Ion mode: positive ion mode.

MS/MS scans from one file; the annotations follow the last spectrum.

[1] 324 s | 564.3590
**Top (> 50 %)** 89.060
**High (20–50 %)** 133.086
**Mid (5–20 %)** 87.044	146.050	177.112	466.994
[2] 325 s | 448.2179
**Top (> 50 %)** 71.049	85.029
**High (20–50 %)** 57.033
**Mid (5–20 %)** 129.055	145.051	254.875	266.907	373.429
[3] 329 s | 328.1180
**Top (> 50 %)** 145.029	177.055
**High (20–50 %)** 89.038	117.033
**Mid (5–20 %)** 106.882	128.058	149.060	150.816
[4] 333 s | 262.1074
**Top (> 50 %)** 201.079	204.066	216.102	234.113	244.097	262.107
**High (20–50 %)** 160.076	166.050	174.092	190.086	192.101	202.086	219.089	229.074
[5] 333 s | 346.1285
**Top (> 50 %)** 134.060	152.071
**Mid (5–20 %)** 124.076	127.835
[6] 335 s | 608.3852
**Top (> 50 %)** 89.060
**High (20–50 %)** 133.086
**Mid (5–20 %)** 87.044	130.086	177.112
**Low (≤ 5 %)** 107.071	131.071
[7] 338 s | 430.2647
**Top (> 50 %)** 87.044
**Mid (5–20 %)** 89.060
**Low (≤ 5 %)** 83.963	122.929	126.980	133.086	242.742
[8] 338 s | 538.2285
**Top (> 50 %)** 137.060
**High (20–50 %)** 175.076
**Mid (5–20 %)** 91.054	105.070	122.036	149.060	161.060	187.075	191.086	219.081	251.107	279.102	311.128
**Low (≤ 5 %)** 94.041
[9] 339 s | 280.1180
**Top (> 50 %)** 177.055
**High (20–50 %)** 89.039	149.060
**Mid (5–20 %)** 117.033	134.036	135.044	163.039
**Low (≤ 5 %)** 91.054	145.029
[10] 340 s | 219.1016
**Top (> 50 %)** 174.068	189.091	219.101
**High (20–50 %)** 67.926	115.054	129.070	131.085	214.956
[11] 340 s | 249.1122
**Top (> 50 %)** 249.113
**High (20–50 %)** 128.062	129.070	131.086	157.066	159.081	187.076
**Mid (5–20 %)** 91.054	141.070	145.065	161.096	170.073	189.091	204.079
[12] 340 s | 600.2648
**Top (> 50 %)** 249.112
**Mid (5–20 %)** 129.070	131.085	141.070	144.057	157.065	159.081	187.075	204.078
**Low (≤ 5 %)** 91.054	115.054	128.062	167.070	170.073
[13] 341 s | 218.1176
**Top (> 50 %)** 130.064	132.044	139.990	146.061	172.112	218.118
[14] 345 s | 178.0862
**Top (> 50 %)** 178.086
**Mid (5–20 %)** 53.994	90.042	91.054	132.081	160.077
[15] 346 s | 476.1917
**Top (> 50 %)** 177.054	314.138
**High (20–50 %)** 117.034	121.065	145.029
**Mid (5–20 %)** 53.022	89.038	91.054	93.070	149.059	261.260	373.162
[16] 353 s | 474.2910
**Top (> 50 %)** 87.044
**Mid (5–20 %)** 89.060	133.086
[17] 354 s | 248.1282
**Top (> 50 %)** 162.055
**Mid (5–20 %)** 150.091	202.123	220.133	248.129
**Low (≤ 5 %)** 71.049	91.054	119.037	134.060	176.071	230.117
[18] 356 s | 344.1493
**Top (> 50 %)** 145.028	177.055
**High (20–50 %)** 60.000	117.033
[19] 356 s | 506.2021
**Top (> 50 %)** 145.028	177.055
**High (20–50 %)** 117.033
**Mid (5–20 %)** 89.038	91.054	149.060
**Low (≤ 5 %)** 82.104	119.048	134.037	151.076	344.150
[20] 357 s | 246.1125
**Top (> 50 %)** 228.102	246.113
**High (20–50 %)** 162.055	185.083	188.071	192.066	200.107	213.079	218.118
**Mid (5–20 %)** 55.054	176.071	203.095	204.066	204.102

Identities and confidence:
1 (564.3590): C24H50O13, seen as [M+NH4]+; assigned to dodecaethylene glycol, OCCOCCOCCOCCOCCOCCOCCOCCOCCOCCOCCOCCO. (p = 0.95).
Structure candidates for C24H50O13 [M+NH4]+, most likely first: dodecaethylene glycol, OCCOCCOCCOCCOCCOCCOCCOCCOCCOCCOCCOCCO: 0.95; something else: 0.05
Annotated peaks: 87.044: C4H7O2+; 89.060: C4H9O2+; 133.086: C6H13O3+; 177.112: C8H17O4+
2 (448.2179): Ion C20H34NO10+, likely [M+NH4]+ of C20H30O10; structure open. (p = 0.96).
Structure candidates for C20H30O10 [M+NH4]+, most likely first: 2-Phenylethyl D-rutinoside, CC1OC(OCC2OC(OCCc3ccccc3)C(O)C(O)C2O)C(O)C(O)C1O: 0.06; CCc1ccc(OC2OC(COC3OC(C)C(O)C(O)C3O)C(O)C(O)C2O)cc1 (in silico): 0.05; something else: 0.89
Annotated peaks: 57.033: C3H5O+; 71.049: C4H7O+; 85.029: C4H5O2+; 129.055: C6H9O3+
3 (328.1180): Composition C18H18NO5+; not identified further. (p = 1.00).
Annotated peaks: 89.038: C7H5+; 117.033: C8H5O+; 145.029: C9H5O2+; 149.060: C9H9O2+; 177.055: C10H9O3+
4 (262.1074): Ion C14H16NO4+, likely [M+H]+ of C14H15NO4; structure open.
Annotated peaks: 160.076: C10H10NO+; 166.050: C8H8NO3+ (loss of C6H8O); 174.092: C11H12NO+ (loss of C3H4O3); 190.086: C11H12NO2+ (loss of C3H4O2); 192.101: C11H14NO2+ (loss of C3H2O2); 201.079: C12H11NO2+•; 202.086: C12H12NO2+ (loss of C2H4O2); 204.066: C11H10NO3+ (loss of C3H6O); 216.102: C13H14NO2+ (loss of CH2O2); 219.089: C12H13NO3+•; 229.074: C13H11NO3+•; 234.113: C13H16NO3+ (loss of CO); 244.097: C14H14NO3+ (loss of H2O); 262.107: C14H16NO4+ (precursor)
5 (346.1285): Ion C18H20NO6+, likely [M+H]+ of C18H19NO6; structure open. (p = 0.99).
Structure candidates for C18H19NO6 [M+H]+, most likely first: COc1cc(C=CC(=O)OCc2cnc(C)c(O)c2CO)ccc1O (in silico): 0.09; COc1cc(C=CC(=O)OCc2c(CO)cnc(C)c2O)ccc1O (in silico): 0.03; something else: 0.88
Annotated peaks: 124.076: C7H10NO+; 134.060: C8H8NO+; 152.071: C8H10NO2+
6 (608.3852): C26H54O14, seen as [M+NH4]+; assigned to HO-PEG13-OH, OCCOCCOCCOCCOCCOCCOCCOCCOCCOCCOCCOCCOCCO. Class: Organooxygen compounds. (p = 0.97).
Structure candidates for C26H54O14 [M+NH4]+, most likely first: HO-PEG13-OH, OCCOCCOCCOCCOCCOCCOCCOCCOCCOCCOCCOCCOCCO: 0.97; something else: 0.03
Annotated peaks: 87.044: C4H7O2+; 89.060: C4H9O2+; 133.086: C6H13O3+; 177.112: C8H17O4+
7 (430.2647): Ion C18H40NO10+, likely [M+NH4]+ of C18H36O10; structure open.
Structure candidates for C18H36O10 [M+NH4]+, most likely first: CC(=O)OCCOCCOCCOCCOCCOCCOCCOCCO (in silico): 0.19; OCCOCCOCCOC=COCCOCCOCCOCCOCCO: 0.04; something else: 0.77
Annotated peaks: 87.044: C4H7O2+; 89.060: C4H9O2+; 133.086: C6H13O3+
8 (538.2285): Level 3: C26H32O11 | [M+NH4]+ | Dehydrodiconiferyl alcohol 4-O-beta-D-glucopyranoside or isomer | COc1cc(C2Oc3c(OC)cc(C=CCO)cc3C2CO)ccc1OC1OC(CO)C(O)C(O)C1O.
Annotated peaks: 122.036: C7H6O2+•; 137.060: C8H9O2+; 149.060: C9H9O2+; 161.060: C10H9O2+; 175.076: C11H11O2+; 187.075: C12H11O2+; 191.086: C15H11+; 219.081: C16H11O+; 251.107: C17H15O2+; 279.102: C18H15O3+; 311.128: C19H19O4+
9 (280.1180): Composition C14H18NO5+; not identified further. (p = 1.00).
Annotated peaks: 89.039: C7H5+; 117.033: C8H5O+; 135.044: C8H7O2+; 149.060: C9H9O2+; 163.039: C9H7O3+; 177.055: C10H9O3+
10 (219.1016): Composition C13H15O3+; not identified further.
Annotated peaks: 115.054: C9H7+; 129.070: C10H9+ (loss of C3H6O3); 131.085: C10H11+ (loss of C3H4O3); 174.068: C11H10O2+•; 189.091: C12H13O2+ (loss of CH2O); 219.101: C13H15O3+ (precursor)
11 (249.1122): Composition C14H17O4+; not identified further. (p = 1.00).
Annotated peaks: 91.054: C7H7+; 128.062: C10H8+•; 129.070: C10H9+; 131.086: C10H11+; 141.070: C11H9+; 145.065: C10H9O+; 157.066: C11H9O+ (loss of C3H8O3); 159.081: C11H11O+ (loss of C3H6O3); 161.096: C11H13O+ (loss of C3H4O3); 170.073: C12H10O+•; 187.076: C12H11O2+ (loss of C2H6O2); 189.091: C12H13O2+ (loss of C2H4O2); 204.079: C12H12O3+•; 249.113: C14H17O4+ (precursor)
12 (600.2648): Ion C28H42NO13+, likely [M+NH4]+ of C28H38O13; structure open. (p = 0.98).
Structure candidates for C28H38O13 [M+NH4]+, most likely first: Lyoniresinol 9'-glucoside, COc1cc(C2c3c(cc(OC)c(O)c3OC)CC(CO)C2COC2OC(CO)C(O)C(O)C2O)cc(OC)c1O: 0.26; Lyoniresinol 9-glucoside, COc1cc(C2c3c(cc(OC)c(O)c3OC)CC(COC3OC(CO)C(O)C(O)C3O)C2CO)cc(OC)c1O: 0.07; something else: 0.67
Annotated peaks: 91.054: C7H7+; 115.054: C9H7+; 129.070: C10H9+; 131.085: C10H11+; 141.070: C11H9+; 157.065: C11H9O+; 159.081: C11H11O+; 167.070: C9H11O3+; 187.075: C12H11O2+; 249.112: C14H17O4+
13 (218.1176): Ion C13H16NO2+, likely [M+H]+ of C13H15NO2; structure open. Class: Indoles and derivatives.
Structure candidates for C13H15NO2 [M+H]+, most likely first: CC(C)n1cc(CC(=O)O)c2ccccc21: 0.25; something else: 0.75
Annotated peaks: 130.064: C9H8N+ (loss of C4H8O2); 132.044: C8H6NO+ (loss of C5H10O); 146.061: C9H8NO+ (loss of C4H8O); 172.112: C12H14N+ (loss of CH2O2); 218.118: C13H16NO2+ (precursor)
14 (178.0862): Ion C10H12NO2+, likely [M+H]+ of C10H11NO2; structure open. (p = 0.90).
Annotated peaks: 91.054: C7H7+ (loss of C3H5NO2); 132.081: C9H10N+ (loss of CH2O2); 160.077: C10H10NO+ (loss of H2O); 178.086: C10H12NO2+ (precursor)
15 (476.1917): Ion C24H30NO9+, likely [M+H]+ of C24H29NO9; structure open.
Structure candidates for C24H29NO9 [M+H]+, most likely first: COc1cc(C=CC(=O)NCCc2ccc(O)cc2)ccc1OC1OC(CO)C(O)C(O)C1O: 0.47; N-feruloyl tyramine-4-O-glucoside, COc1cc(C=CC(=O)NCCc2ccc(OC3OC(CO)C(O)C(O)C3O)cc2)ccc1O: 0.30; something else: 0.23
Annotated peaks: 89.038: C7H5+; 91.054: C7H7+; 93.070: C7H9+; 117.034: C8H5O+; 121.065: C8H9O+; 145.029: C9H5O2+; 149.059: C9H9O2+; 177.054: C10H9O3+; 314.138: C18H20NO4+
16 (474.2910): Ion C20H44NO11+, likely [M+NH4]+ of C20H40O11; structure open. Class: Organooxygen compounds. (p = 1.00).
Structure candidates for C20H40O11 [M+NH4]+, most likely first: CC(=O)OCCOCCOCCOCCOCCOCCOCCOCCOCCO (in silico): 0.23; something else: 0.77
Annotated peaks: 87.044: C4H7O2+; 89.060: C4H9O2+; 133.086: C6H13O3+
17 (248.1282): Composition C14H18NO3+; not identified further.
Annotated peaks: 150.091: C9H12NO+ (loss of C5H6O2); 162.055: C9H8NO2+ (loss of C5H10O); 202.123: C13H16NO+ (loss of CH2O2); 220.133: C13H18NO2+ (loss of CO); 248.129: C14H18NO3+ (precursor)
18 (344.1493): Composition C19H22NO5+; not identified further.
Annotated peaks: 117.033: C8H5O+; 145.028: C9H5O2+; 177.055: C10H9O3+
19 (506.2021): Composition C25H32NO10+; not identified further. (p = 0.99).
Annotated peaks: 89.038: C7H5+; 91.054: C7H7+; 117.033: C8H5O+; 145.028: C9H5O2+; 149.060: C9H9O2+; 151.076: C9H11O2+; 177.055: C10H9O3+
20 (246.1125): Composition C14H16NO3+; not identified further.
Annotated peaks: 55.054: C4H7+; 162.055: C9H8NO2+ (loss of C5H8O); 176.071: C10H10NO2+ (loss of C4H6O); 185.083: C12H11NO+•; 188.071: C11H10NO2+ (loss of C3H6O); 192.066: C10H10NO3+ (loss of C4H6); 200.107: C13H14NO+ (loss of CH2O2); 203.095: C12H13NO2+•; 204.066: C11H10NO3+ (loss of C3H6); 204.102: C12H14NO2+ (loss of C2H2O); 213.079: C13H11NO2+•; 218.118: C13H16NO2+ (loss of CO); 228.102: C14H14NO2+ (loss of H2O); 246.113: C14H16NO3+ (precursor)
